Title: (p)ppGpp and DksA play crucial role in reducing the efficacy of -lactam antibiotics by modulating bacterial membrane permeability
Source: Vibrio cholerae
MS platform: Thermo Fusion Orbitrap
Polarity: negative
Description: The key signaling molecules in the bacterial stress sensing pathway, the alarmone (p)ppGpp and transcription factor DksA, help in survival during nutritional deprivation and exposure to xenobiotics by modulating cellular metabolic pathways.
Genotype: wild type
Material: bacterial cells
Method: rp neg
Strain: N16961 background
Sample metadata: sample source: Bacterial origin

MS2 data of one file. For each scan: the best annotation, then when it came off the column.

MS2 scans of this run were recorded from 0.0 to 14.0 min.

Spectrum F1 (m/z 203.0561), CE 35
57.0342:46[C3H5O-] 59.0135:85[C2H3O2-] 69.0342:46[C4H5O-] 87.0447:32[C4H7O2-] 97.0654:80[C6H9O-] 99.0446:32[C5H7O2-] 123.0449:51[C7H7O2- (CH4O4 lost)] 131.0344:69[C5H7O4- (C3H4O2 lost)] 141.0554:100[C7H9O3- (CH2O3 lost)] 203.0562:44[C8H11O6- (precursor)]
ID: Ion C8H11O6-, likely [M-H]- of C8H12O6; structure open. Confidence 0.97. Retention time: 4.1 min.
Possible structures for C8H12O6 [M-H]- (probability): pentane-1,3,5-tricarboxylic acid, O=C(O)CCC(CCC(=O)O)C(=O)O, p=11%; other, p=89%

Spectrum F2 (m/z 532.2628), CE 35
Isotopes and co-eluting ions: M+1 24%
61.9264:8 128.0351:100[C5H6NO3-] 169.0982:8[C8H13N2O2-] 187.1086:39[C8H15N2O3-] 199.0721:44[C8H11N2O4-] 244.1300:19[C10H18N3O4-] 280.0871:8[C19H10N3-] 316.1474:10[C8H22N5O8-] 488.2368:32 532.2623:43[C22H38N5O10- (precursor)]
ID: Ion C22H38N5O10-, likely [M-H]- of C22H39N5O10; structure open. Confidence 0.97. Retention time: 5.2 min.

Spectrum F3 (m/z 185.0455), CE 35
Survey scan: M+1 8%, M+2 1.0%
69.0343:3 79.0550:4[C6H7-] 95.0499:6[C6H7O- (C2H2O4 lost)] 97.0656:100[C6H9O- (C2O4 lost)] 141.0554:2
ID: Ion C8H9O5-, likely [M-H]- of C8H10O5; structure open. Confidence 0.97. Retention time: 5.0 min.
Possible structures for C8H10O5 [M-H]- (probability): 3-(2-hydroxy-4-methyl-5-oxo-2H-furan-3-yl)propanoic acid, CC1=C(CCC(=O)O)C(O)OC1=O, p=10%; other, p=90%

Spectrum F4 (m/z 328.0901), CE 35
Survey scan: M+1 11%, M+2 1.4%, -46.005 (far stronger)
107.0361:3 108.0201:4 133.0153:20 150.0418:100[C5H4N5O-] 282.0842:40[C10H12N5O5- (CH2O2 lost)]
ID: Ion formula C11H14N5O7-; adduct and structure open. Likely class: Purine nucleosides. Confidence 1.00. Retention time: 4.0 min.

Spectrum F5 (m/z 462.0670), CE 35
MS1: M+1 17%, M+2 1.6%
78.9588:94[O3P- metaphosphate] 96.9693:100[H2O4P- dihydrogen phosphate] 115.0034:6[C4H3O4- from *C(CC(=O)O)C(=O)O] 134.0470:52[C5H4N5- deprotonated adenine] 146.9382:8 250.0578:11[C9H8N5O4- from *n1cnc2c(NC(CC(=O)O)C(=O)O)ncnc21] 266.0893:8[C10H12N5O4-] 346.0554:6[C10H13N5O7P- from *Nc1ncnc2c1ncn2C1OC(COP(=O)(O)O)C(O)C1O] 364.0901:7[C14H14N5O7- from *CC1OC(n2cnc3c(NC(CC(=O)O)C(=O)O)ncnc32)C(O)C1O] 462.0659:48[C14H17N5O11P- (precursor)]
ID: Best structure, with high confidence: N(6)-(1,2-dicarboxyethyl)-AMP, O=C(O)CC(Nc1ncnc2c1ncn2C1OC(COP(=O)(O)O)C(O)C1O)C(=O)O (C14H18N5O11P, [M-H]-). Likely class: Purine nucleotides. Confidence 0.92. Retention time: 4.2 min.
Possible structures for C14H18N5O11P [M-H]- (probability): N(6)-(1,2-dicarboxyethyl)-AMP, O=C(O)CC(Nc1ncnc2c1ncn2C1OC(COP(=O)(O)O)C(O)C1O)C(=O)O, p=92%; other, p=8%

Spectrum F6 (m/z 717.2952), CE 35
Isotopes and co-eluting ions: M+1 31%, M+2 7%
88.0401:11[C3H6NO2-] 128.0350:16[C5H6NO3-] 238.1199:8[C11H16N3O3-] 282.1095:12[C12H16N3O5-] 345.1303:7 371.1568:20[C15H23N4O7-] 389.1671:7[C15H25N4O8-] 457.1941:16[C19H29N4O9-] 699.2847:8[C29H43N6O14- (H2O lost)] 717.2946:100[C29H45N6O15- (precursor)]
ID: Ion C29H45N6O15-, likely [M-H]- of C29H46N6O15; structure open. Likely class: Carboxylic acids and derivatives. Confidence 0.93. Retention time: 5.2 min.

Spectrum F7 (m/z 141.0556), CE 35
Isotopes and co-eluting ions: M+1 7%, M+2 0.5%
53.9555:9 55.9819:9 69.0342:18[C4H5O- (C3H4O2 lost)] 95.0499:17[C6H7O- (CH2O2 lost)] 97.0657:100[C6H9O- (CO2 lost)]
ID: Ion formula C7H9O3-; adduct and structure open. Confidence 0.94. Retention time: 5.0 min.

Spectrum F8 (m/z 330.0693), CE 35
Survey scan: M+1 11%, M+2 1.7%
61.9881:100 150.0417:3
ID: Formula only (level 4): ion C10H12N5O8-; adduct uncertain. Retention time: 3.9 min.

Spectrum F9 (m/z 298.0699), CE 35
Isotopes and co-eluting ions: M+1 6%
78.9588:100[O3P-] 96.9694:48[H2O4P-] 165.8556:5 298.0692:22[C9H17NO8P- (precursor)]
ID: Ion C9H17NO8P-, likely [M-H]- of C9H18NO8P; structure open. Confidence 0.92. Retention time: 3.7 min.
Possible structures for C9H18NO8P [M-H]- (probability): Phosphopantothenic acid, CC(C)(COP(=O)(O)O)C(O)C(=O)NCCC(=O)O, p=41%; other, p=59%

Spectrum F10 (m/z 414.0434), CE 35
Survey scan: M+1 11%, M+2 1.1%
78.9588:100[O3P-] 96.9694:38[H2O4P-] 134.0470:34 138.9797:4 150.9798:6 192.9900:4 211.0011:8 346.0557:94[C10H13N5O7P- (CHNaO2 lost)] 347.0576:5 368.0372:17[C10H12N5NaO7P- (CH2O2 lost)]
ID: Ion formula C11H14N5NaO9P-; adduct and structure open. Likely class: Purine nucleotides. This ion alone may not settle the call. Confidence 0.98. Retention time: 1.2 min.

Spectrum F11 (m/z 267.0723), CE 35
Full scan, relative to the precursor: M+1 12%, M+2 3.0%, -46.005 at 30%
59.0136:100[C2H3O2-] 71.0135:28[C3H3O2-] 73.0292:97[C3H5O2-] 80.9648:16 97.0656:68[C6H9O-] 101.0240:49[C4H5O3-] 108.0580:14[C7H8O-•] 141.0551:23[C7H9O3-] 185.0455:22[C8H9O5- (CH6O4 lost)] 221.8422:54
ID: Ion formula C9H15O9-; adduct and structure open. Confidence 1.00. Retention time: 1.2 min.

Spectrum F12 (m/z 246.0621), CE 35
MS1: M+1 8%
61.9879:37 98.0245:100[C4H4NO2-] 102.0555:21[C4H8NO2-] 128.0350:97[C5H6NO3-] 135.0404:18 146.0453:52[C5H8NO4-]
ID: Ion formula C9H12NO7-; adduct and structure open. Likely class: Carboxylic acids and derivatives. Confidence 1.00. Retention time: 3.2 min.

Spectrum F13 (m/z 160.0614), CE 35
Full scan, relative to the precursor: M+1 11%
61.9880:39 74.0245:100[C2H4NO2- (C4H6O2 lost)] 91.0087:22 98.0243:38[C4H4NO2- (C2H6O2 lost)] 115.0034:21[C4H3O4- (C2H7N lost)] 116.0350:29[C4H6NO3- (C2H4O lost)] 149.1516:22
ID: Ion formula C6H10NO4-; adduct and structure open. Likely class: Carboxylic acids and derivatives. Confidence 1.00. Retention time: 1.9 min.

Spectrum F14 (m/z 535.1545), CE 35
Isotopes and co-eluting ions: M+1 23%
98.0842:2 135.0309:55[C5H3N4O-] 260.1036:2 267.0733:100[C10H11N4O5-] 268.0766:5 285.2909:2
ID: Ion formula C20H23N8O10-; adduct and structure open. Likely class: Purine nucleosides. Confidence 0.99. Retention time: 4.0 min.

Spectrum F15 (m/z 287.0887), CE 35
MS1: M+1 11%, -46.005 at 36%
85.0929:16 92.0373:14[C5H4N2-•] 187.0990:15 195.1805:16 241.0830:100[C10H13N2O5- (CH2O2 lost)]
ID: Ion formula C11H15N2O7-; adduct and structure open. Confidence 0.94. Retention time: 4.6 min.

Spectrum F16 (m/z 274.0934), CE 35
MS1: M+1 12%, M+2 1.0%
58.0296:6[C2H4NO-] 71.0136:9[C3H3O2-] 89.0242:100[C3H5O3-] 100.0401:13[C4H6NO2-] 112.0401:5[C5H6NO2-] 140.0350:2 142.0506:4 202.0720:5[C8H12NO5- (C3H4O2 lost)] 232.0825:6[C9H14NO6- (C2H2O lost)] 274.0932:54[C11H16NO7- (precursor)]
ID: Ion formula C11H16NO7-; adduct and structure open. Confidence 1.00. Retention time: 4.4 min.

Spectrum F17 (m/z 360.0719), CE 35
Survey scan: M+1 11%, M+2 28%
61.9881:9 85.8901:11 120.9959:8 133.0151:20 150.0418:100[C5H4N5O-] 164.0571:14 186.1615:10 192.0523:31[C7H6N5O2-] 282.0847:12[C10H12N5O5- (C2H3ClO lost)] 324.0949:53[C12H14N5O6- (HCl lost)]
ID: Ion C12H15ClN5O6-, likely [M+Cl]- of C12H15N5O6; structure open. Likely class: Purine nucleosides. Confidence 0.96. Retention time: 5.2 min.
Possible structures for C12H15N5O6 [M+Cl]- (probability): CC(=O)OCC1OC(n2cnc3c(=O)[nH]c(N)nc32)C(O)C1O, p=18%; CC(=O)Nc1nc2c(ncn2C2OC(CO)C(O)C2O)c(=O)[nH]1, p=6%; other, p=76%

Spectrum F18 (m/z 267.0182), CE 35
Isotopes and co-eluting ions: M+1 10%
59.0136:100[C2H3O2-] 71.0135:21[C3H3O2-] 73.0293:95[C3H5O2-] 80.9649:18[HO3S-] 83.0135:18[C4H3O2-] 97.0656:70[C6H9O-] 101.0242:41[C4H5O3-] 141.0552:17[C7H9O3-] 185.0454:24[C8H9O5- (H2O3S lost)] 221.8423:32
ID: Formula C8H12O8S ([M-H]-), rings plus double bonds: 3. No structure assigned. Retention time: 1.2 min.

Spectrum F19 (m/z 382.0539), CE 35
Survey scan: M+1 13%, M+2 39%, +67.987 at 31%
134.0465:100 150.0416:54[C5H4N5O-] 152.0560:24 195.1469:24 201.0678:29 204.9973:23 206.0691:22 311.1153:24 324.0950:44[C12H14N5O6- (ClNa lost)]
ID: Ion formula C12H14ClN5NaO6-; adduct and structure open. This ion alone may not settle the call. Confidence 0.97. Retention time: 5.2 min.

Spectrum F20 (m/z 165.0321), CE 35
53.0365:6 78.9588:100[O3P- (C5H10O lost)] 96.9597:18 96.9692:21[H2O4P- (C5H8 lost)] 108.9368:10 147.0612:8
ID: Ion C5H10O4P-, likely [M-H]- of C5H11O4P; structure open. Likely class: Organic phosphoric acids and derivatives. Confidence 0.97. Retention time: 4.7 min.
Possible structures for C5H11O4P [M-H]- (probability): dimethylallyl phosphate, CC(C)=CCOP(=O)(O)O, p=13%; other, p=87%

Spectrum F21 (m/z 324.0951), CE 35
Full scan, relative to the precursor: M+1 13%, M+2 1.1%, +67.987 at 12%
107.0360:4[C4H3N4-] 108.0200:8[C4H2N3O-] 133.0153:36 134.0357:5[C6H4N3O-] 150.0418:100[C5H4N5O-] 164.0575:13[C6H6N5O-] 192.0524:19[C7H6N5O2-] 204.0523:4 282.0843:8[C10H12N5O5- (C2H2O lost)] 324.0948:7[C12H14N5O6- (precursor)]
ID: Ion formula C12H14N5O6-; adduct and structure open. Likely class: Purine nucleosides. Confidence 1.00. Retention time: 5.1 min.

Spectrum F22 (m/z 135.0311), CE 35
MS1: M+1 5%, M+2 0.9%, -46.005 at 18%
65.0143:24[C3HN2- (C2H2N2O lost)] 66.0095:8 89.0240:4 92.0251:100[C4H2N3- (HNCO lost)] 133.0151:2 135.0309:53[C5H3N4O- (precursor)]
ID: Ion formula C5H3N4O-; adduct and structure open. Likely class: Imidazopyrimidines. Confidence 1.00. Retention time: 1.8 min.

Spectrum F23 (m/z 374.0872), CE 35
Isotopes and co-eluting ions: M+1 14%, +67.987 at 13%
78.9588:100[O3P-] 96.9693:19[H2O4P-] 102.9562:14 128.1199:12[C6H14N3-] 162.0784:26[C7H8N5-] 207.0617:10 374.0874:33[C12H17N5O7P- (precursor)]
ID: Ion C12H17N5O7P-, likely [M-H]- of C12H18N5O7P; structure open. Likely class: Purine nucleotides. Confidence 0.98. Retention time: 4.2 min.
Possible structures for C12H18N5O7P [M-H]- (probability): CCNc1ncnc2c1ncn2C1OC(COP(=O)(O)O)C(O)C1O (in silico), p=14%; CN(C)c1ncnc2c1ncn2C1OC(CO)C(OP(=O)(O)O)C1O, p=8%; N(6),N(6)-dimethyl-AMP, CN(C)c1ncnc2c1ncn2C1OC(COP(=O)(O)O)C(O)C1O, p=7%; other, p=71%

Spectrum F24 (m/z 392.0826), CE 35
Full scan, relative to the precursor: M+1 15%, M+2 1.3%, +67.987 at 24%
108.0199:5[C4H2N3O-] 133.0152:19 134.0358:6[C6H4N3O-] 150.0418:100[C5H4N5O-] 164.0575:22[C6H6N5O-] 192.0526:33[C7H6N5O2-] 204.0521:10[C8H6N5O2-] 264.0736:5[C10H10N5O4-] 282.0841:20[C10H12N5O5-] 324.0949:63[C12H14N5O6- (CHNaO2 lost)]
ID: Ion C13H15N5NaO8-, likely [M-H+HCOONa]- of C12H15N5O6; structure open. Likely class: Purine nucleosides. This ion alone may not settle the call. Confidence 0.93. Retention time: 5.1 min.

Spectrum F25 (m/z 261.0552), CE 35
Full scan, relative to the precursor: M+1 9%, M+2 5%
59.0134:27[C2H3O2-] 73.9830:7 74.0245:100[C2H4NO2-] 102.9331:33 111.0561:11[C5H7N2O-] 130.9395:8 139.0873:48[C7H11N2O-] 171.0772:12[C7H11N2O3- (C2H2O2S lost)] 183.0772:79[C8H11N2O3- (CH2O2S lost)] 215.0671:16[C8H11N2O5- (CH2S lost)]
ID: Ion C9H13N2O5S-, likely [M-H]- of C9H14N2O5S; structure open. Likely class: Carboxylic acids and derivatives. Confidence 0.99. Retention time: 4.3 min.
Possible structures for C9H14N2O5S [M-H]- (probability): O=C(O)CNC(=O)C1CCSCC(C(=O)O)N1 (in silico), p=14%; 2-(1,3-thiazolidine-4-carbonylamino)pentanedioic acid, O=C(O)CCC(NC(=O)C1CSCN1)C(=O)O, p=3%; other, p=83%

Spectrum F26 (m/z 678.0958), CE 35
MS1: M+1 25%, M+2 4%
78.9588:100[O3P-] 96.9692:17[H2O4P-] 111.0196:24[C4H3N2O2-] 158.9251:91 271.0266:11[C13H8N2O3P-] 272.9572:58 354.0608:16[C18H12NO7-] 384.9840:52 402.9940:43 678.0944:90[C20H30N3O19P2- (precursor)]
ID: Ion C20H30N3O19P2-, likely [M-H]- of C20H31N3O19P2; structure open. Likely class: Pyrimidine nucleotides. Confidence 0.98. Retention time: 1.4 min.
Possible structures for C20H31N3O19P2 [M-H]- (probability): UDP-N-acetylmuramic acid, CC(=O)NC1C(OP(=O)(O)OP(=O)(O)OCC2OC(n3ccc(=O)[nH]c3=O)C(O)C2O)OC(CO)C(O)C1OC(C)C(=O)O, p=52%; CC(=O)NC1C(OP(=O)(O)OP(=O)(O)OCC2OC(n3ccc(=O)[nH]c3=O)C(O)C2O)OC(CO)C(O)C1OC(=O)CCO, p=7%; other, p=41%

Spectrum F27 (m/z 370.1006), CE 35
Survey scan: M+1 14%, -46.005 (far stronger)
108.0200:3 133.0153:22 134.0357:4 150.0419:100[C5H4N5O-] 164.0576:13[C6H6N5O-] 192.0525:24[C7H6N5O2-] 204.0522:6[C8H6N5O2-] 264.0736:3 282.0845:10[C10H12N5O5- (C3H4O3 lost)] 324.0948:38[C12H14N5O6- (CH2O2 lost)]
ID: Ion formula C13H16N5O8-; adduct and structure open. Likely class: Purine nucleosides. Confidence 1.00. Retention time: 5.1 min.

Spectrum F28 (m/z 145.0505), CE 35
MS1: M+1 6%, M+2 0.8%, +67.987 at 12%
57.0343:100[C3H5O- (C3H4O3 lost)] 71.0133:25[C3H3O2- (C3H6O2 lost)] 71.0500:41[C4H7O- (C2H2O3 lost)] 73.0290:20[C3H5O2- (C3H4O2 lost)] 83.0499:46[C5H7O- (CH2O3 lost)] 99.0447:25[C5H7O2- (CH2O2 lost)] 100.9331:23 101.0605:36[C5H9O2- (CO2 lost)] 127.0397:35[C6H7O3- (H2O lost)] 145.0503:49[C6H9O4- (precursor)]
ID: Ion formula C6H9O4-; adduct and structure open. Confidence 1.00. Retention time: 3.7 min.

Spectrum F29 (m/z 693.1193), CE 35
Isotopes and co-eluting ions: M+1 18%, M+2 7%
59.0178:5 78.9588:49[O3P-] 96.9692:12[H2O4P-] 134.0473:5[C5H4N5-] 150.9801:5[C3H4O5P-] 240.2601:6 269.0107:5 325.7605:5 346.0336:7 346.0557:100
ID: Ion formula C20H27N10O14P2-; adduct and structure open. Likely class: Purine nucleotides. Confidence 0.98. Retention time: 1.2 min.

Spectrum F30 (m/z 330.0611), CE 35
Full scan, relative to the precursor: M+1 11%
78.9588:100[O3P- metaphosphate] 96.9693:23[H2O4P- dihydrogen phosphate] 110.0588:2 134.0469:48[C5H4N5- deprotonated adenine] 163.0491:2 172.9535:4 176.9954:9[C5H6O5P-] 195.0063:19[C5H8O6P- from *C1CC(O)C(COP(=O)(O)O)O1] 275.8173:3 330.0607:15[C10H13N5O6P- (precursor)]
ID: [M-H]- of Deoxyadenosine monophosphate (C10H14N5O6P); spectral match. Nc1ncnc2c1ncn2C1CC(O)C(COP(=O)(O)O)O1. Class: Nucleosides, nucleotides, and analogues / Purine nucleotides. Retention time: 2.1 min.

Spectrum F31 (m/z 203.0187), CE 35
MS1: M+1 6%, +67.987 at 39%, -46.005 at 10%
56.9821:4 60.9714:5 92.0252:59[C4H2N3-] 117.9722:5 135.0309:100[C5H3N4O- (CHNaO2 lost)] 197.0759:5
ID: Ion formula C6H4N4NaO3-; adduct and structure open. Likely class: Imidazopyrimidines. This ion alone may not settle the call. Confidence 0.98. Retention time: 1.8 min.

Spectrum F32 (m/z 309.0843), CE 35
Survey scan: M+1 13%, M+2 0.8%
92.0252:8[C4H2N3-] 106.0408:4[C5H4N3-] 108.0202:3 134.0232:8 135.0309:100[C5H3N4O-] 149.0466:63[C6H5N4O-] 177.0415:81[C7H5N4O2-] 231.0522:5[C10H7N4O3- (C2H6O3 lost)] 267.0733:9[C10H11N4O5- (C2H2O lost)] 309.0838:7[C12H13N4O6- (precursor)]
ID: Ion formula C12H13N4O6-; adduct and structure open. Confidence 1.00. Retention time: 5.2 min.

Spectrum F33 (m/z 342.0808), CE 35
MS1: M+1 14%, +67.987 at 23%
62.9707:4 70.8866:4 71.0134:5[C3H3O2-] 89.0241:56[C3H5O3-] 109.1259:5 202.0717:5[C8H12NO5-] 206.9718:5 267.7580:4 274.0930:100[C11H16NO7- (CHNaO2 lost)] 296.0753:5[C11H15NNaO7- (CH2O2 lost)]
ID: Ion formula C12H17NNaO9-; adduct and structure open. This ion alone may not settle the call. Confidence 0.98. Retention time: 4.4 min.

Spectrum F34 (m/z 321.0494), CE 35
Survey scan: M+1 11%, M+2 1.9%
78.9588:100[O3P- metaphosphate] 96.9694:17[H2O4P- dihydrogen phosphate] 125.0353:41[C5H5N2O2- from *n1cc(C)c(O)nc1=O] 143.0584:3 174.9556:5 176.9955:10[C5H6O5P-] 187.9987:3 195.0062:36[C5H8O6P- from *C1CC(O)C(COP(=O)(O)O)O1] 294.7643:3 321.0490:17[C10H14N2O8P- (precursor)]
ID: Thymidine 5'-monophosphate, C10H15N2O8P, [M-H]-, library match (level 2). SMILES Cc1cn(C2CC(O)C(COP(=O)(O)O)O2)c(=O)nc1O. Belongs to Pyrimidine nucleotides. Retention time: 3.0 min.

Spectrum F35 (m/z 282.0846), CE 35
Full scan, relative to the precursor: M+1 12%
61.9879:13 107.0360:11[C4H3N4-] 133.0152:51 137.9044:5 150.0419:100[C5H4N5O-] 282.0847:21[C10H12N5O5- (precursor)]
ID: Ion formula C10H12N5O5-; adduct and structure open. Likely class: Purine nucleosides. Confidence 1.00. Retention time: 3.6 min.

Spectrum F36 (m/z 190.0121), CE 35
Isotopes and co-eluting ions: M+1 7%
58.9585:16 61.9881:26 70.0520:5 78.0345:14[C5H4N-] 101.9514:12 102.9484:33 122.0245:100[C6H4NO2- (CHNaO2 lost)] 143.8648:61 161.8754:13 175.0490:6
ID: Ion formula C7H5NNaO4-; adduct and structure open. This ion alone may not settle the call. Confidence 0.98. Retention time: 1.4 min.
